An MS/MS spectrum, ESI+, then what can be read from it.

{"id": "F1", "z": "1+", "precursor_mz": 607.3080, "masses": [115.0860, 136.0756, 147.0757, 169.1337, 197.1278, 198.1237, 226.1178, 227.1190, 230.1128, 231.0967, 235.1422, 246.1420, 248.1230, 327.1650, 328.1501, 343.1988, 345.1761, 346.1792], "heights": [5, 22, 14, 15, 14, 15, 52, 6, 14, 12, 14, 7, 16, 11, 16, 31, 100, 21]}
Likely formula C28H42N6O9 ([M+H]+, ion C28H43N6O9+). Confidence 0.99. Eluted at 1.8 min.
Peaks: 345.1761 C14H25N4O6+; 328.1501 C14H22N3O6+; 248.1230 C9H18N3O5+; 230.1128 C9H16N3O4+; 226.1178 C10H16N3O3+; 198.1237 C9H16N3O2+; 197.1278 C10H17N2O2+; 169.1337 C9H17N2O+; 147.0757 C5H11N2O3+; 136.0756 C8H10NO+; 115.0860 C5H11N2O+
Ranked candidates for C28H42N6O9 [M+H]+: 16% CC(C)C(NC(=O)C(N)Cc1ccc(O)cc1)C(=O)N1CCCC1C(=O)NC(CCC(N)=O)C(=O)NC(C(=O)O)C(C)O (in silico); 3% CC(C)C(N)C(=O)NC(Cc1ccc(O)cc1)C(=O)N1CCCC1C(=O)NC(CCC(N)=O)C(=O)NC(C(=O)O)C(C)O (in silico); 81% none of these

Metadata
Source given for the study: food metagenome
Acquired on: maXis
Extract: ethanol
Method: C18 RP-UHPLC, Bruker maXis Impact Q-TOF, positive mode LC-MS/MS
Material: food and beverage
Study: Global Foodomics dataset 3500
Tags: food
MassIVE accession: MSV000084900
